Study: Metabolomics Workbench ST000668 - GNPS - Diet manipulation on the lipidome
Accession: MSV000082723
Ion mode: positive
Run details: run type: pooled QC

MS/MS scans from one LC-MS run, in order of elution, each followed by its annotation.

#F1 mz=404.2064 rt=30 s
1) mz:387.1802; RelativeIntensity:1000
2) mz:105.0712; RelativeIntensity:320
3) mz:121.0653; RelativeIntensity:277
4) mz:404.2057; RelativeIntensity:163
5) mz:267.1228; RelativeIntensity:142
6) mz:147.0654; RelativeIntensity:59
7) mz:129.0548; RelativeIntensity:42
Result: Ion C22H30NO6+, likely [M+NH4]+ of C22H26O6; structure open. Estimated probability 0.99.
Annotated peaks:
- 121.0653 C8H9O+
- 129.0548 C6H9O3+
- 147.0654 C6H11O4+
- 267.1228 C14H19O5+
- 387.1802 C22H27O6+ loss of NH3
- 404.2057 C22H30NO6+ (precursor)
Structure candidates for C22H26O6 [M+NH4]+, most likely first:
- Cc1ccc(C2OC3COC(c4ccc(C)cc4)OC3C(C(O)CO)O2)cc1 47%
- Cc1cccc(C2OC3COC(c4cccc(C)c4)OC3C(C(O)CO)O2)c1 6%
- Cc1ccccc1C1OC2COC(c3ccccc3C)OC2C(C(O)CO)O1 5%
- Cc1ccc(C2OCC(C3OC(c4ccc(C)cc4)OC3C(O)CO)O2)cc1 4%
- other 38%

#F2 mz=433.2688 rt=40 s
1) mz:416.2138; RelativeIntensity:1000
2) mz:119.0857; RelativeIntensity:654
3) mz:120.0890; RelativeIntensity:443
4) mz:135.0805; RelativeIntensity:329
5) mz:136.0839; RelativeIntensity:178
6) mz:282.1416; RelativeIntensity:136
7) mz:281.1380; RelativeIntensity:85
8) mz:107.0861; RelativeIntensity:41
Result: Unknown.

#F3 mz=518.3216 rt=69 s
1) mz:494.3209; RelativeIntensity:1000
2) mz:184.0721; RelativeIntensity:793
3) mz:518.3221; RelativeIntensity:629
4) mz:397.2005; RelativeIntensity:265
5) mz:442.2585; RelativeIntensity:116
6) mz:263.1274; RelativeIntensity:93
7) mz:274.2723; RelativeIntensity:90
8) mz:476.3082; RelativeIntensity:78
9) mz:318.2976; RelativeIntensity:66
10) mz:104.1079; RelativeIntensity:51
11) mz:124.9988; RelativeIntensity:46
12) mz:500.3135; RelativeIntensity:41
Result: LPC 18:3, C26H48NO7P, [M+H]+; lysophosphatidylcholine by its class-specific fragments.
Annotated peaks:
- 104.1079 C5H14NO+
- 124.9988 C2H6O4P+
- 184.0721 C5H15NO4P+
- 263.1274 C15H19O4+
- 274.2723 C16H36NO2+
- 318.2976 C18H40NO3+
- 500.3135 C26H47NO6P+ loss of H2O
- 518.3221 C26H49NO7P+ (precursor)

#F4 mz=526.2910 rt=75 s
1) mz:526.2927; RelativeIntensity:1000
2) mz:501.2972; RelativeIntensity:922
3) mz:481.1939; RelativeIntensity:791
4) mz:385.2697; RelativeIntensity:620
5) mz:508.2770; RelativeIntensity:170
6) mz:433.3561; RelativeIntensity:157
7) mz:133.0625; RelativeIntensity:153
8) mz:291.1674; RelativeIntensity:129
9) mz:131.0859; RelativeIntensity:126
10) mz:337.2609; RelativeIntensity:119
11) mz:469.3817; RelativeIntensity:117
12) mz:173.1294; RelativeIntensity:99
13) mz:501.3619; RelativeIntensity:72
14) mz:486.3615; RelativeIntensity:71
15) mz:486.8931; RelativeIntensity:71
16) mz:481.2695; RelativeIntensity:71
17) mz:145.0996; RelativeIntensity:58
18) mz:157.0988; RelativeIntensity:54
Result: Level 3: LPE 22:6 | C27H44NO7P | [M+H]+.
Annotated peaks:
- 131.0859 C10H11+
- 337.2609 C20H35NO3+•
- 481.2695 C26H42O6P+ loss of CH3NO
- 526.2927 C27H45NO7P+ (precursor)

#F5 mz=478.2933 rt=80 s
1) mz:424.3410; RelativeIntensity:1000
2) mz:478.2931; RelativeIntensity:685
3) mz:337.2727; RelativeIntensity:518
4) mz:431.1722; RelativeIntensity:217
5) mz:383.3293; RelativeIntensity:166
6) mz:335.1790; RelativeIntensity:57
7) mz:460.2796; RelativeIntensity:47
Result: Lipid: LPE 18:2 (C23H44NO7P, [M+H]+).
Annotated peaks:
- 337.2727 C21H37O3+
- 460.2796 C23H43NO6P+ loss of H2O
- 478.2931 C23H45NO7P+ (precursor)

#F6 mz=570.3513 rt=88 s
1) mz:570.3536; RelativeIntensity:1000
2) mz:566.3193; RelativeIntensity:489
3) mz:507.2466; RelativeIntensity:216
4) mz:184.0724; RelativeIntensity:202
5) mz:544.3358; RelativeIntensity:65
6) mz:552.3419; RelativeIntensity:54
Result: Level 3: LPC 22:5 | C30H52NO7P | [M+H]+. The chain is known only by its carbons and double bonds.
Annotated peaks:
- 184.0724 C5H15NO4P+
- 544.3358 C28H51NO7P+ loss of C2H2
- 552.3419 C30H51NO6P+ loss of H2O
- 570.3536 C30H53NO7P+ (precursor)

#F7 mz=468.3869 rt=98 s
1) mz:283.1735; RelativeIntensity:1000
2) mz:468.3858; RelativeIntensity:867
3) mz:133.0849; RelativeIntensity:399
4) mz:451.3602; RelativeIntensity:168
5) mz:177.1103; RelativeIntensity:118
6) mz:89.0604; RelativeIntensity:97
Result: Ion C24H54NO7+, likely [M+NH4]+ of C24H50O7; structure open. Class: Organooxygen compounds. Estimated probability 0.98.
Annotated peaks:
- 283.1735 C12H27O7+
- 451.3602 C24H51O7+ loss of NH3
- 468.3858 C24H54NO7+ (precursor)
Structure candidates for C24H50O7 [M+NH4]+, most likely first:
- Hexaethylene glycol monododecyl ether, CCCCCCCCCCCCOCCOCCOCCOCCOCCOCCO 45%
- CCCCCCCCCCC(C)OCCOCCOCCOCCOCCOCCO (in silico) 4%
- CCCCCCCC(CCCC)OCCOCCOCCOCCOCCOCCO 3%
- other 48%

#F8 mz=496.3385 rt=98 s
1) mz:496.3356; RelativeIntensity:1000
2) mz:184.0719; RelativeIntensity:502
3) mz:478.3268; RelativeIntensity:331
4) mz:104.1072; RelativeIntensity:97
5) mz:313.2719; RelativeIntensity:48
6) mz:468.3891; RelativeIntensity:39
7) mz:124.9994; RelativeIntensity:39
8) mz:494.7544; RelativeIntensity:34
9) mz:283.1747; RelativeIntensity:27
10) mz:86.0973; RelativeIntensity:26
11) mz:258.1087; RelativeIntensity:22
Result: Level 3: LPC 16:0 | C24H50NO7P | [M+H]+. Branching and the place of the chain on the backbone are not determined.
Annotated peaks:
- 86.0973 C5H12N+
- 104.1072 C5H14NO+
- 124.9994 C2H6O4P+
- 184.0719 C5H15NO4P+
- 258.1087 C8H21NO6P+
- 313.2719 C19H37O3+
- 478.3268 C24H49NO6P+ loss of H2O
- 496.3356 C24H51NO7P+ (precursor)

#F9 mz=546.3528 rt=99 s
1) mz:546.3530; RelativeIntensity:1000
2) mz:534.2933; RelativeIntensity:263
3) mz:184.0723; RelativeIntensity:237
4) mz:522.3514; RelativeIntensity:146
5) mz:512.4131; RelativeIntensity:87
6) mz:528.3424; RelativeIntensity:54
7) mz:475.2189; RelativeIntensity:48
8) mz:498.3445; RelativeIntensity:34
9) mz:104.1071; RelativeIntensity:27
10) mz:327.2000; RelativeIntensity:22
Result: Lipid: LPC 20:3 (C28H52NO7P, [M+H]+).
Annotated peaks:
- 104.1071 C5H14NO+
- 184.0723 C5H15NO4P+
- 528.3424 C28H51NO6P+ loss of H2O
- 546.3530 C28H53NO7P+ (precursor)

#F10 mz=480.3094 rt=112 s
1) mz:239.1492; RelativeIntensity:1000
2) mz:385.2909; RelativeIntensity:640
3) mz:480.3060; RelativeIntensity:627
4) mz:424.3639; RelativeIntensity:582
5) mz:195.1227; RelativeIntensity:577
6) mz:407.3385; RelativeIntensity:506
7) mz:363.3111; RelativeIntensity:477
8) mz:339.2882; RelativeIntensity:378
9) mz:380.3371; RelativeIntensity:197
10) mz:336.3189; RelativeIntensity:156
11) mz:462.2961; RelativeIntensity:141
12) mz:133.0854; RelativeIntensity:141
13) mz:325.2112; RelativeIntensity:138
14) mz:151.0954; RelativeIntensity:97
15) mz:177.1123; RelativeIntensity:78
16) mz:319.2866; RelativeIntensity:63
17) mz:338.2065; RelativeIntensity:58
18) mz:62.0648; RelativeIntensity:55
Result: Fragments are those of a lysophosphatidylethanolamine. Mass fits LPE 18:1, C23H46NO7P, as [M+H]+.
Annotated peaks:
- 133.0854 C6H13O3+
- 151.0954 C6H15O4+
- 177.1123 C8H17O4+
- 325.2112 C15H34O5P+
- 338.2065 C15H33NO5P+
- 339.2882 C21H39O3+
- 462.2961 C23H45NO6P+ loss of H2O
- 480.3060 C23H47NO7P+ (precursor)

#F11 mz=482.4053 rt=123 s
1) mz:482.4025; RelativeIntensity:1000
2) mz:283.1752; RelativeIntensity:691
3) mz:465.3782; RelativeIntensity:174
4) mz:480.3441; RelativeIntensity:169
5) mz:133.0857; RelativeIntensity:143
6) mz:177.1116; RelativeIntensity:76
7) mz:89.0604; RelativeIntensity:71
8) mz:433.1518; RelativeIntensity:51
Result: Ion C25H56NO7+, likely [M+NH4]+ of C25H52O7; structure open. Estimated probability 0.92.
Annotated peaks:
- 283.1752 C12H27O7+
- 465.3782 C25H53O7+ loss of NH3
- 482.4025 C25H56NO7+ (precursor)
Structure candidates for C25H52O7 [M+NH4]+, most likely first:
- CCCCCCCCCCCCCOCCOCCOCCOCCOCCOCCO 22%
- CCCCCCCCCCCC(C)OCCOCCOCCOCCOCCOCCO (in silico) 10%
- other 68%

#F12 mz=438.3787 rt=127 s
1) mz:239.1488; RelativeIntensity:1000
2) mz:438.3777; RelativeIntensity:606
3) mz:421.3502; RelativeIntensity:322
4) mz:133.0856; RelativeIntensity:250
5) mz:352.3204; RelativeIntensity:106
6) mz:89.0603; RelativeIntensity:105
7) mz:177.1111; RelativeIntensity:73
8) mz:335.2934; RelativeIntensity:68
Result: Ion C23H52NO6+, likely [M+NH4]+ of C23H48O6; structure open. Class: Organooxygen compounds. Estimated probability 0.97.
Annotated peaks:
- 239.1488 C10H23O6+
- 335.2934 C22H39O2+
- 352.3204 C22H42NO2+ loss of CH10O4
- 421.3502 C23H49O6+ loss of NH3
- 438.3777 C23H52NO6+ (precursor)
Structure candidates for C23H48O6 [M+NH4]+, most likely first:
- 2-[2-[2-[2-(2-tridecoxyethoxy)ethoxy]ethoxy]ethoxy]ethanol, CCCCCCCCCCCCCOCCOCCOCCOCCOCCO 20%
- CCCCCCCCCCCC(C)OCCOCCOCCOCCOCCO (in silico) 8%
- CC(C)CC(C)CCCC(C)CCOCCOCCOCCOCCOCCO 3%
- other 69%

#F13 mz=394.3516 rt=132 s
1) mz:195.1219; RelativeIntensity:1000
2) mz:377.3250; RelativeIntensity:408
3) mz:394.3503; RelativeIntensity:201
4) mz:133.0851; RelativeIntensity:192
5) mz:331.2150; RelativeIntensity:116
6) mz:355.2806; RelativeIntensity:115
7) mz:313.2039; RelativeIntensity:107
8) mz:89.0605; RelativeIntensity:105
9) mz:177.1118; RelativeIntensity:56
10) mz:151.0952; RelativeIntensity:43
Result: Ion C21H48NO5+, likely [M+NH4]+ of C21H44O5; structure open. Class: Organooxygen compounds. Estimated probability 0.93.
Annotated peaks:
- 151.0952 C6H15O4+
- 195.1219 C8H19O5+
- 377.3250 C21H45O5+ loss of NH3
- 394.3503 C21H48NO5+ (precursor)
Structure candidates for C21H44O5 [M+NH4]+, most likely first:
- 2-[2-[2-(2-tridecoxyethoxy)ethoxy]ethoxy]ethanol, CCCCCCCCCCCCCOCCOCCOCCOCCO 26%
- 2-[2-[2-[2-(11-methyldodecoxy)ethoxy]ethoxy]ethoxy]ethanol, CC(C)CCCCCCCCCCOCCOCCOCCOCCO 3%
- other 71%

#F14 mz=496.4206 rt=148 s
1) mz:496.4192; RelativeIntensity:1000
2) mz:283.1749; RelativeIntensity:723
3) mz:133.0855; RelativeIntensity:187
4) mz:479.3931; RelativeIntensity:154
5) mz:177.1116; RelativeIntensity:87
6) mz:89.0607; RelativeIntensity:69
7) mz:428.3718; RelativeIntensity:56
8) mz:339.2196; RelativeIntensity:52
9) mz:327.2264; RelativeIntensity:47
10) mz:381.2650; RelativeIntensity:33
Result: Ion C26H58NO7+, likely [M+NH4]+ of C26H54O7; structure open. Estimated probability 0.97.
Annotated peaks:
- 283.1749 C12H27O7+
- 428.3718 C25H50NO4+ loss of CH8O3
- 479.3931 C26H55O7+ loss of NH3
- 496.4192 C26H58NO7+ (precursor)
Structure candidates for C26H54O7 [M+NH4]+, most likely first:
- 3,6,9,12,15,18-Hexaoxadotriacontan-1-ol, CCCCCCCCCCCCCCOCCOCCOCCOCCOCCOCCO 30%
- CCCCCCCCCCCCC(C)OCCOCCOCCOCCOCCOCCO (in silico) 7%
- other 63%

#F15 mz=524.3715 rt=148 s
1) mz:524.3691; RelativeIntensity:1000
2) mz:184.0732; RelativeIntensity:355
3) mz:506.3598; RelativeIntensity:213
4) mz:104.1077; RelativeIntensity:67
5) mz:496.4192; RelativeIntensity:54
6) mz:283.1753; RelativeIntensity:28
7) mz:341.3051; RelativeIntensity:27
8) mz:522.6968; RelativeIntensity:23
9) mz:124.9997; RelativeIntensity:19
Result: Level 3: LPC 18:0 | C26H54NO7P | [M+H]+.
Annotated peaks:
- 104.1077 C5H14NO+
- 124.9997 C2H6O4P+
- 184.0732 C5H15NO4P+
- 341.3051 C21H41O3+
- 506.3598 C26H53NO6P+ loss of H2O
- 524.3691 C26H55NO7P+ (precursor)

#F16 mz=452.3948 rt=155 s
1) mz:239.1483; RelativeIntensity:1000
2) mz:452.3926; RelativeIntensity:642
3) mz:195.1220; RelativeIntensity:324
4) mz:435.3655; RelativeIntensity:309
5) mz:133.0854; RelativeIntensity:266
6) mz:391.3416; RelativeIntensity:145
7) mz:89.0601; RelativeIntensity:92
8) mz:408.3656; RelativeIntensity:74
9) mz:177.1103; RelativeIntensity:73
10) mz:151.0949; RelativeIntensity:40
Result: Ion C24H54NO6+, likely [M+NH4]+ of C24H50O6; structure open. Class: Organooxygen compounds. Estimated probability 0.97.
Annotated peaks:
- 195.1220 C8H19O5+
- 239.1483 C10H23O6+
- 391.3416 C22H47O5+ loss of C2H7NO
- 435.3655 C24H51O6+ loss of NH3
- 452.3926 C24H54NO6+ (precursor)
Structure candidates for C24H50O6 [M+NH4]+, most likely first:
- CCCCCCCCCCCCCCOCCOCCOCCOCCOCCO 43%
- CCCCCCCCCCCCC(C)OCCOCCOCCOCCOCCO (in silico) 5%
- other 52%

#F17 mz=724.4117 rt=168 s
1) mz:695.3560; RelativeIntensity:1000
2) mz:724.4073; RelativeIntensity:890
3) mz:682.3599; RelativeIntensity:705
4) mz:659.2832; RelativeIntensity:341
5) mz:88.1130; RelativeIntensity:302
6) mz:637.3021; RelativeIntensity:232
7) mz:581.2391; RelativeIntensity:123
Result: No annotation.

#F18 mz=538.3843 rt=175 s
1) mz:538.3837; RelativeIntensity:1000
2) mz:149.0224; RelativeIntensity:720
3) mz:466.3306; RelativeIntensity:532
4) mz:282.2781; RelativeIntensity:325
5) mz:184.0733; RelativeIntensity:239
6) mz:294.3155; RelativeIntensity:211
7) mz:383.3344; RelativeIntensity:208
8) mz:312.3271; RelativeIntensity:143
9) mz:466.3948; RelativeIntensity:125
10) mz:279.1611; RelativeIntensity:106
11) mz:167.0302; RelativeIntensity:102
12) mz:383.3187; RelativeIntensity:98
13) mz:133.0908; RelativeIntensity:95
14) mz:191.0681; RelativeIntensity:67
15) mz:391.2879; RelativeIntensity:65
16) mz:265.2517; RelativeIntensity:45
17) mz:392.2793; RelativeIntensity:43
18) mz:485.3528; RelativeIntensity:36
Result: lysophosphatidylcholine; LPC 19:0; C27H56NO7P; [M+H]+.
Annotated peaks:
- 149.0224 C8H5O3+
- 184.0733 C5H15NO4P+
- 265.2517 C18H33O+
- 282.2781 C18H36NO+
- 294.3155 C20H40N+
- 312.3271 C20H42NO+
- 383.3187 C26H41NO+•
- 466.3306 C23H49NO6P+ loss of C4H8O
- 538.3837 C27H57NO7P+ (precursor)

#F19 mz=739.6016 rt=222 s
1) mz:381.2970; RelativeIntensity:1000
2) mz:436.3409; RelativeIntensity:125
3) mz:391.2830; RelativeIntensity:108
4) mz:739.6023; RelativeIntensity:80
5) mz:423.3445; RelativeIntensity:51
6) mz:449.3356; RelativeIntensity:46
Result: No confident match or formula.

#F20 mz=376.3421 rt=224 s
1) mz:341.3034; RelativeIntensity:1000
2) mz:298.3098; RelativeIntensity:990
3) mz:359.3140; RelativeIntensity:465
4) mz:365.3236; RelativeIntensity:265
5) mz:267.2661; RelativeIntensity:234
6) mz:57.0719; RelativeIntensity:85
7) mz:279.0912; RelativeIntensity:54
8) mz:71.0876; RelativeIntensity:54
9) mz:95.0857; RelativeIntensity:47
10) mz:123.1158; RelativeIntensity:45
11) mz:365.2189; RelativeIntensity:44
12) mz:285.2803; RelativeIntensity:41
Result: Composition C21H46NO4+; not identified further. Class: Glycerolipids. Estimated probability 1.00.
Annotated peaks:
- 95.0857 C7H11+
- 123.1158 C9H15+
- 267.2661 C18H35O+
- 285.2803 C18H37O2+ loss of C3H9NO2
- 298.3098 C19H40NO+ loss of C2H6O3
- 341.3034 C21H41O3+ loss of H2O + NH3
- 359.3140 C21H43O4+ loss of NH3

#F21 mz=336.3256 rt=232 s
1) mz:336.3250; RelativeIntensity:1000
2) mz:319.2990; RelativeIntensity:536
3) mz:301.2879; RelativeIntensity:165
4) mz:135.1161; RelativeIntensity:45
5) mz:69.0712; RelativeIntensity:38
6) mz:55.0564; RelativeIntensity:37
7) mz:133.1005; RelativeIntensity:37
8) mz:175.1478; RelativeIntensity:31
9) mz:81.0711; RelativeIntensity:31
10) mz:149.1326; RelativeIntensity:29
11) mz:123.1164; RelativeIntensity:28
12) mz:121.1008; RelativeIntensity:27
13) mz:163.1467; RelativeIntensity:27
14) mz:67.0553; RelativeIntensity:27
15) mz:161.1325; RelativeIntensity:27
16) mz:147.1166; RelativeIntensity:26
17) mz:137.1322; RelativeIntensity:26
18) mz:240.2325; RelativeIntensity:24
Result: Ion formula probably C22H42NO+. Estimated probability 0.89.
Annotated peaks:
- 67.0553 C5H7+
- 121.1008 C9H13+
- 123.1164 C9H15+
- 133.1005 C10H13+
- 135.1161 C10H15+
- 137.1322 C10H17+
- 147.1166 C11H15+
- 149.1326 C11H17+
- 161.1325 C12H17+
- 163.1467 C12H19+
- 175.1478 C13H19+
- 240.2325 C15H30NO+ loss of C7H12
- 301.2879 C22H37+ loss of H2O + NH3
- 319.2990 C22H39O+ loss of NH3
- 336.3250 C22H42NO+ (precursor)

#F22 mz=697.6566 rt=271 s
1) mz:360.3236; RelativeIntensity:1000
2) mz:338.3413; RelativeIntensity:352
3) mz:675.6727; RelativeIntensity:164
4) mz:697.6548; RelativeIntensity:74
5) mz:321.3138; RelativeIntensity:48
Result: Composition C44H86N2NaO2+; not identified further. Estimated probability 0.94.
Annotated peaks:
- 338.3413 C22H44NO+
- 697.6548 C44H86N2NaO2+ (precursor)

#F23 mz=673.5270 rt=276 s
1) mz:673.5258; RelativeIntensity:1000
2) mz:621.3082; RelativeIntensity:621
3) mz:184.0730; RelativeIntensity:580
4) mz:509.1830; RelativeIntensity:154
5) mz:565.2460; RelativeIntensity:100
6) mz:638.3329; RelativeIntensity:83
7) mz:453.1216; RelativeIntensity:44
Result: SM 32:2;O2, C37H73N2O6P, [M+H]+; sphingomyelin by its class-specific fragments.
Annotated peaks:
- 184.0730 C5H15NO4P+
- 673.5258 C37H74N2O6P+ (precursor)

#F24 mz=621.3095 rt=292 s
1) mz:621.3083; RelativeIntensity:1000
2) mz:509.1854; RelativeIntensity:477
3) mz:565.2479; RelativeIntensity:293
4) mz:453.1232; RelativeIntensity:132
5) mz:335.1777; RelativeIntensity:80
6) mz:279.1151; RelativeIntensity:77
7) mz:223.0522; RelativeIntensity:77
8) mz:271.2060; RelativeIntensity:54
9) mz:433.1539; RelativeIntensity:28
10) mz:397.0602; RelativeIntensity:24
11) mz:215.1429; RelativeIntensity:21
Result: Ion C33H51O7P2+, likely [M+H]+ of C33H50O7P2; structure open. Class: Benzene and substituted derivatives. Estimated probability 0.94.
Annotated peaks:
- 215.1429 C15H19O+
- 223.0522 C11H12O3P+
- 271.2060 C19H27O+
- 397.0602 C17H19O7P2+
- 433.1539 C19H31O7P2+
- 453.1232 C21H27O7P2+
- 509.1854 C25H35O7P2+
- 565.2479 C29H43O7P2+ loss of C4H8
- 621.3083 C33H51O7P2+ (precursor)
Structure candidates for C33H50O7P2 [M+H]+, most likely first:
- CC(C)(C)c1ccc(OP2OCC3(CO2)COP(=O)(Oc2ccc(C(C)(C)C)cc2C(C)(C)C)OC3)c(C(C)(C)C)c1 30%
- CC(C)(C)c1ccc(OP2(=O)OCC3(CO2)COP(=O)(c2ccc(C(C)(C)C)cc2C(C)(C)C)OC3)c(C(C)(C)C)c1 (in silico) 4%
- other 66%

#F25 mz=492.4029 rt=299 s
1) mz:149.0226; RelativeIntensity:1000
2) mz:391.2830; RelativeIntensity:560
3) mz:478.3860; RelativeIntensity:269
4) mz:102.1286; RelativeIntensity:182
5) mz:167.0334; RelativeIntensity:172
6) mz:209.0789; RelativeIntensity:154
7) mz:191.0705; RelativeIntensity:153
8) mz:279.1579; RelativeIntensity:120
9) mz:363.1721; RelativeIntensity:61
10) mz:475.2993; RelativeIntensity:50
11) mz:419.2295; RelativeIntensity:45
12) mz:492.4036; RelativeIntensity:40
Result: Composition C30H54NO4+; not identified further. May be an in-source fragment. Estimated probability 0.93.
Annotated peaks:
- 102.1286 C6H16N+
- 149.0226 C8H5O3+
- 167.0334 C8H7O4+
- 191.0705 C11H11O3+
- 279.1579 C16H23O4+
- 391.2830 C24H39O4+
- 478.3860 C29H52NO4+ loss of CH2
- 492.4036 C30H54NO4+ (precursor)

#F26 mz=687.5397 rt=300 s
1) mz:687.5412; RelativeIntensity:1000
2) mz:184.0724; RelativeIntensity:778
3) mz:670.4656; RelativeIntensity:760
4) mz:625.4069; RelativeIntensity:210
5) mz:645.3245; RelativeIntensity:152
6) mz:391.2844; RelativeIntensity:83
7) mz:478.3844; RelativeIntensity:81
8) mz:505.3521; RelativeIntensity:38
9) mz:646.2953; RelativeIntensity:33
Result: Level 3: SM 33:2;O2 | C38H75N2O6P | [M+H]+.
Annotated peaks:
- 184.0724 C5H15NO4P+
- 687.5412 C38H76N2O6P+ (precursor)

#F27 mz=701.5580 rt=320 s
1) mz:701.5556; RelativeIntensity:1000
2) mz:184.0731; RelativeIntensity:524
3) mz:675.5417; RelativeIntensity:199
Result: Level 3: SM 34:2;O2 | C39H77N2O6P | [M+H]+.
Annotated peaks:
- 184.0731 C5H15NO4P+
- 675.5417 C37H76N2O6P+ loss of C2H2
- 701.5556 C39H78N2O6P+ (precursor)

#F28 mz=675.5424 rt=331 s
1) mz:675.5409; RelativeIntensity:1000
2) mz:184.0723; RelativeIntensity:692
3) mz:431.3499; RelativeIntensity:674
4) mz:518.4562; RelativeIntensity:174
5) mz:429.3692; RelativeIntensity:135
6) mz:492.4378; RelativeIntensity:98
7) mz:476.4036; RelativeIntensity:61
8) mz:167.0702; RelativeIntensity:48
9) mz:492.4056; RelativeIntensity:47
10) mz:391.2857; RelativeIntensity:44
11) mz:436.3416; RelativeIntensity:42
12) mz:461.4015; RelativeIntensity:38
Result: Lipid: SM 32:1;O2 (C37H75N2O6P, [M+H]+).
Annotated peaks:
- 167.0702 C9H11O3+
- 184.0723 C5H15NO4P+
- 492.4378 C31H58NO3+
- 675.5409 C37H76N2O6P+ (precursor)

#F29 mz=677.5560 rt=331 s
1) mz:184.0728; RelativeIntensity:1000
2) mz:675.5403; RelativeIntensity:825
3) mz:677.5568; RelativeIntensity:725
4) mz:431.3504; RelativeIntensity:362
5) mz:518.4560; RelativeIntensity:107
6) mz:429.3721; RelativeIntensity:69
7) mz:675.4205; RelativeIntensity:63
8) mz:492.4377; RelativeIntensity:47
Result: [M+H]+ of SM 32:0;O2, C37H77N2O6P (rule-based lipid annotation).
Annotated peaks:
- 184.0728 C5H15NO4P+
- 677.5568 C37H78N2O6P+ (precursor)
